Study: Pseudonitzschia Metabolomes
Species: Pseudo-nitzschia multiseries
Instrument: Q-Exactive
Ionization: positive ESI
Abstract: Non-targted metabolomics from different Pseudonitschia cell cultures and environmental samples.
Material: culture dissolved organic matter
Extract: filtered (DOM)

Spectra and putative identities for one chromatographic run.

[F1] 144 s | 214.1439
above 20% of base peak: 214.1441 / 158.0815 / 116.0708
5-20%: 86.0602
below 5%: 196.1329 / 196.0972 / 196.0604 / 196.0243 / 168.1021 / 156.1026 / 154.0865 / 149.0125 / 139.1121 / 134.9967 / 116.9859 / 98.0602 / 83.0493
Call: Ion formula C11H20NO3+; adduct and structure open.
Annotated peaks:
83.0493: C5H7O+
86.0602: C4H8NO+
98.0602: C5H8NO+
116.0708: C5H10NO2+ (loss of C6H10O)
158.0815: C7H12NO3+ (loss of C4H8)
196.1329: C11H18NO2+ (loss of H2O)
214.1441: precursor

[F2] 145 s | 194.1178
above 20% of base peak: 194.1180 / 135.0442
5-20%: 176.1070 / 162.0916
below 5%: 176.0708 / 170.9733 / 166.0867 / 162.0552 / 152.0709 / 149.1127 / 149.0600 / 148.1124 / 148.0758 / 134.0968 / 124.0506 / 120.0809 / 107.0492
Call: C11H16NO2+; most likely C11H15NO2 as [M+H]+. No structure assigned.
Possible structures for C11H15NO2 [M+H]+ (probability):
2-phenyl-2-(propylamino)acetic acid, CCCNC(C(=O)O)c1ccccc1: 0.14
2-phenyl-2-(trimethylazaniumyl)acetate, C[N+](C)(C)C(C(=O)[O-])c1ccccc1: 0.07
something else: 0.79
Annotated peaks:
107.0492: C7H7O+ (loss of C4H9NO)
120.0809: C8H10N+ (loss of C3H6O2)
135.0442: C8H7O2+ (loss of C3H9N)
162.0916: C10H12NO+ (loss of CH4O)
176.1070: C11H14NO+ (loss of H2O)
194.1180: precursor

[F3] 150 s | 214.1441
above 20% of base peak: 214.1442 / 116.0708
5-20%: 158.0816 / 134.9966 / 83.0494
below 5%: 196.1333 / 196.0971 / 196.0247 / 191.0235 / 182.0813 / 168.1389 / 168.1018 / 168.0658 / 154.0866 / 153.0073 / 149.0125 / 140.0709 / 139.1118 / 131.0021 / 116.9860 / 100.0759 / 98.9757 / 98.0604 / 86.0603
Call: Ion formula C11H20NO3+; adduct and structure open.
Annotated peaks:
83.0494: C5H7O+
86.0603: C4H8NO+
98.0604: C5H8NO+
116.0708: C5H10NO2+ (loss of C6H10O)
158.0816: C7H12NO3+ (loss of C4H8)
196.1333: C11H18NO2+ (loss of H2O)
214.1442: precursor

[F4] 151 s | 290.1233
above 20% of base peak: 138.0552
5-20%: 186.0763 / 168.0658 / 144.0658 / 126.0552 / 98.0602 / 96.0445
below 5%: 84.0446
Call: Ion formula C12H20NO7+; adduct and structure open. Class: Organooxygen compounds.
Annotated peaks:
84.0446: C4H6NO+
96.0445: C5H6NO+
98.0602: C5H8NO+
126.0552: C6H8NO2+
138.0552: C7H8NO2+
144.0658: C6H10NO3+
168.0658: C8H10NO3+
186.0763: C8H12NO4+

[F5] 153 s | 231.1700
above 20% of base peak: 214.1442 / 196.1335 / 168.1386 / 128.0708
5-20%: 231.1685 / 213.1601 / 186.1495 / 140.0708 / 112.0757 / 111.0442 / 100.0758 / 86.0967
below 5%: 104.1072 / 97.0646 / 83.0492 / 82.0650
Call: C11H23N2O3+; most likely C11H22N2O3 as [M+H]+. No structure assigned. Class: Fatty Acyls.
Possible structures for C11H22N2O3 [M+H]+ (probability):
NC(=O)CCCCC(=O)NCCCCCO (in silico): 0.14
something else: 0.86
Annotated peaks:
86.0967: C5H12N+
100.0758: C5H10NO+
104.1072: C5H14NO+
111.0442: C6H7O2+
112.0757: C6H10NO+
128.0708: C6H10NO2+
168.1386: C10H18NO+ (loss of CH5NO2)
186.1495: C10H20NO2+ (loss of CH3NO)
196.1335: C11H18NO2+ (loss of H2O + NH3)
213.1601: C11H21N2O2+ (loss of H2O)
214.1442: C11H20NO3+ (loss of NH3)
231.1685: precursor

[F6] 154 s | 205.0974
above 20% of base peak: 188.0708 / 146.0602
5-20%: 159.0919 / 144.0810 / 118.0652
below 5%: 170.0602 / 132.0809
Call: [M+H]+, C11H12N2O2, NC(Cc1c[nH]c2ccccc12)C(=O)O, Tryptophan [level 2] Could also be O=C(O)CNCc1c[nH]c2ccccc12.
Annotated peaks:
118.0652: C8H8N+ (loss of C3H5NO2)
132.0809: C9H10N+ (loss of C2H3NO2)
144.0810: C10H10N+ (loss of CH3NO2)
146.0602: C9H8NO+ (loss of C2H5NO)
159.0919: C10H11N2+ (loss of CH2O2)
170.0602: C11H8NO+ (loss of H2O + NH3)
188.0708: C11H10NO2+ (loss of NH3)

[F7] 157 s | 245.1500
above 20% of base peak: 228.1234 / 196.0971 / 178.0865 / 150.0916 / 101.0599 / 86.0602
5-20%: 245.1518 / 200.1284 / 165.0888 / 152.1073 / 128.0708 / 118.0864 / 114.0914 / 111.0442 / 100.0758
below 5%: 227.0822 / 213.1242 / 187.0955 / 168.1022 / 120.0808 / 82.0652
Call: Ion formula C11H21N2O4+; adduct and structure open.
Annotated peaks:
86.0602: C4H8NO+
100.0758: C5H10NO+
101.0599: C5H9O2+
111.0442: C6H7O2+
114.0914: C6H12NO+
118.0864: C5H12NO2+
128.0708: C6H10NO2+
150.0916: C9H12NO+ (loss of C2H9NO3)
152.1073: C9H14NO+ (loss of C2H7NO3)
178.0865: C10H12NO2+ (loss of CH9NO2)
196.0971: C10H14NO3+ (loss of CH7NO)
200.1284: C10H18NO3+ (loss of CH3NO)
228.1234: C11H18NO4+ (loss of NH3)
245.1518: precursor

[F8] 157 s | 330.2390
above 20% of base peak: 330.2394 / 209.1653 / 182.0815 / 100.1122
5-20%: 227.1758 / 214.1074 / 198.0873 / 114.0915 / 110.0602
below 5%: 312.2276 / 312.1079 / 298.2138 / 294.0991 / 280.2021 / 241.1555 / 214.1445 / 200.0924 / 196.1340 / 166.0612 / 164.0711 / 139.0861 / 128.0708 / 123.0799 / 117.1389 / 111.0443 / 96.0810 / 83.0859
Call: C16H32N3O4+; most likely C16H31N3O4 as [M+H]+. No structure assigned. Class: Carboxylic acids and derivatives.
Annotated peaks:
100.1122: C6H14N+
110.0602: C6H8NO+
114.0915: C6H12NO+
117.1389: C6H17N2+
128.0708: C6H10NO2+
164.0711: C9H10NO2+
166.0612: C7H8N3O2+
196.1340: C11H18NO2+
200.0924: C9H14NO4+
209.1653: C12H21N2O+
214.1074: C10H16NO4+
227.1758: C12H23N2O2+
241.1555: C12H21N2O3+ (loss of C4H11NO)
330.2394: precursor

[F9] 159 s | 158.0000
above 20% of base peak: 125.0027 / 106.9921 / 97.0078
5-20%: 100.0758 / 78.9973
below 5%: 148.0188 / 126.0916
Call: No annotation.

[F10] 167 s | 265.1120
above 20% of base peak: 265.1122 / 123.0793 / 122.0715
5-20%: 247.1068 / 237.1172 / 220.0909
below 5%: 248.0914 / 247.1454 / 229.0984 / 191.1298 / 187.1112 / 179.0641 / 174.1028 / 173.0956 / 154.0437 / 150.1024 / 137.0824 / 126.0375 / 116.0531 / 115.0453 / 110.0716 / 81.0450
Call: Ion formula C12H17N4OS+; adduct and structure open.
Annotated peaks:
81.0450: C4H5N2+
116.0531: C5H10NS+
122.0715: C6H8N3+
123.0793: C6H9N3+•
126.0375: C6H8NS+
137.0824: C6H9N4+
174.1028: C10H12N3+ (loss of C2H5NOS)
179.0641: C9H11N2S+ (loss of C3H6N2O)
191.1298: C10H15N4+ (loss of C2H2OS)
220.0909: C11H14N3S+ (loss of CH3NO)
237.1172: C11H17N4S+ (loss of CO)
265.1122: precursor

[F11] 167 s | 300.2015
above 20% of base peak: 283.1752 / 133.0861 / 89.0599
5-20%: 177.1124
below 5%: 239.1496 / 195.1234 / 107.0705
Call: Hexaethylene glycol, OCCOCCOCCOCCOCCOCCO; C12H26O7, [M+NH4]+. No standard was run.
Possible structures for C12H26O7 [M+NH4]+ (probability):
Hexaethylene glycol, OCCOCCOCCOCCOCCOCCO: 0.95
something else: 0.05
Annotated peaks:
89.0599: C4H9O2+ from *CCOCCO
133.0861: C6H13O3+ from *CCOCCOCCO
283.1752: C12H27O7+ (loss of NH3)

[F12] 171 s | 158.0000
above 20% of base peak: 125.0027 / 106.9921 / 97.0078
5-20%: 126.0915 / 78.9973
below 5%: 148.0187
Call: Unassigned.

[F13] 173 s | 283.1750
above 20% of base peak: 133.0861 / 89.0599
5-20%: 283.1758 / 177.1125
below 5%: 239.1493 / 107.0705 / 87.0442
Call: Hexaethylene glycol, C12H26O7, [M+H]+, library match (level 2). SMILES OCCOCCOCCOCCOCCOCCO A positional isomer or stereoisomer could give the same spectrum.
Annotated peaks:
87.0442: C4H7O2+
89.0599: C4H9O2+ from *CCOCCO
133.0861: C6H13O3+ from *CCOCCOCCO
177.1125: C8H17O4+ from *CCOCCOCCOCCO
239.1493: C10H23O6+ (loss of C2H4O)
283.1758: precursor

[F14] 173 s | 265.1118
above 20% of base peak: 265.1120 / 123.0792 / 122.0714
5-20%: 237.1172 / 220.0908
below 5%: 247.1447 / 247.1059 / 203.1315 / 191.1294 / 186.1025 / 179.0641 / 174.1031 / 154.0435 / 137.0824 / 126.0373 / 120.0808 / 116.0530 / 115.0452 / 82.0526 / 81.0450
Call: Ion formula C12H17N4OS+; adduct and structure open.
Annotated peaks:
81.0450: C4H5N2+
116.0530: C5H10NS+
122.0714: C6H8N3+
123.0792: C6H9N3+•
126.0373: C6H8NS+
137.0824: C6H9N4+
174.1031: C10H12N3+ (loss of C2H5NOS)
179.0641: C9H11N2S+ (loss of C3H6N2O)
191.1294: C10H15N4+ (loss of C2H2OS)
220.0908: C11H14N3S+ (loss of CH3NO)
237.1172: C11H17N4S+ (loss of CO)
265.1120: precursor

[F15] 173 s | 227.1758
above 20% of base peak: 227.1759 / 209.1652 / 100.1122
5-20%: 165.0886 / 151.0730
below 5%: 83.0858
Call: Ion formula C12H23N2O2+; adduct and structure open.
Annotated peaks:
83.0858: C6H11+
100.1122: C6H14N+
209.1652: C12H21N2O+ (loss of H2O)
227.1759: precursor

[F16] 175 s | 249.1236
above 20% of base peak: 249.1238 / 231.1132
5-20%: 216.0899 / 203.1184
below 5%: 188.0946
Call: C13H17N2O3+; most likely C13H16N2O3 as [M+H]+. No structure assigned.
Annotated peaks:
203.1184: C12H15N2O+ (loss of CH2O2)
231.1132: C13H15N2O2+ (loss of H2O)
249.1238: precursor

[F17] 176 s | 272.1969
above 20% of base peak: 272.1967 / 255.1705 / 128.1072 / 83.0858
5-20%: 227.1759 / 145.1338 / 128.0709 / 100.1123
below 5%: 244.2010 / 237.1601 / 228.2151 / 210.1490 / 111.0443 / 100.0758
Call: Ion formula C13H26N3O3+; adduct and structure open.
Annotated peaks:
83.0858: C6H11+
100.0758: C5H10NO+
100.1123: C6H14N+
128.0709: C6H10NO2+
128.1072: C7H14NO+
145.1338: C7H17N2O+
227.1759: C12H23N2O2+ (loss of CH3NO)
255.1705: C13H23N2O3+ (loss of NH3)
272.1967: precursor

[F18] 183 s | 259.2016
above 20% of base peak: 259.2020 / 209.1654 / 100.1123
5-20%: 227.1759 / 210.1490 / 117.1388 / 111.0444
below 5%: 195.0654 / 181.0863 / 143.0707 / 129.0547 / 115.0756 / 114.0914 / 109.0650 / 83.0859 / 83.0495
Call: C13H27N2O3+; most likely C13H26N2O3 as [M+H]+. No structure assigned. Class: Fatty Acyls.
Possible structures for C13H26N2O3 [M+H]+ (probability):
methyl 6-(6-aminohexylamino)-6-oxohexanoate, COC(=O)CCCCC(=O)NCCCCCCN: 0.45
7-(6-aminohexylamino)-7-oxoheptanoic acid, NCCCCCCNC(=O)CCCCCC(=O)O: 0.18
something else: 0.37
Annotated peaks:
83.0859: C6H11+
100.1123: C6H14N+
111.0444: C6H7O2+
117.1388: C6H17N2+
209.1654: C12H21N2O+ (loss of CH6O2)
210.1490: C12H20NO2+ (loss of CH7NO)
227.1759: C12H23N2O2+ (loss of CH4O)
259.2020: precursor

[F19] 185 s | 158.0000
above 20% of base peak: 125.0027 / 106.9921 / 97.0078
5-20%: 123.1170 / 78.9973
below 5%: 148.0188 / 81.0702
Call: Unassigned.

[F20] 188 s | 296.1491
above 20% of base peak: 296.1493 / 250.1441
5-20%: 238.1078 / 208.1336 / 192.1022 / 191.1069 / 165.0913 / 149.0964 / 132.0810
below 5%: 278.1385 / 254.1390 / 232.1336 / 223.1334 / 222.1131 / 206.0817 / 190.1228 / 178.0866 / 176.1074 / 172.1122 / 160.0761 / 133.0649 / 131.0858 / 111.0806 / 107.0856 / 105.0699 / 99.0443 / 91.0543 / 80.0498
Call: C15H22NO5+; most likely C15H21NO5 as [M+H]+. No structure assigned.
Annotated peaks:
80.0498: C5H6N+
91.0543: C7H7+
99.0443: C5H7O2+
105.0699: C8H9+
107.0856: C8H11+
111.0806: C7H11O+
131.0858: C10H11+
132.0810: C9H10N+
133.0649: C9H9O+
149.0964: C10H13O+
160.0761: C10H10NO+
165.0913: C10H13O2+
172.1122: C12H14N+
176.1074: C11H14NO+
178.0866: C10H12NO2+
190.1228: C12H16NO+
191.1069: C12H15O2+
192.1022: C11H14NO2+
206.0817: C11H12NO3+ (loss of C4H10O2)
208.1336: C12H18NO2+ (loss of C3H4O3)
222.1131: C12H16NO3+ (loss of C3H6O2)
223.1334: C13H19O3+ (loss of C2H3NO2)
232.1336: C14H18NO2+ (loss of CH2O2 + H2O)
238.1078: C12H16NO4+ (loss of C3H6O)
250.1441: C14H20NO3+ (loss of CH2O2)
254.1390: C13H20NO4+ (loss of C2H2O)
278.1385: C15H20NO4+ (loss of H2O)
296.1493: precursor
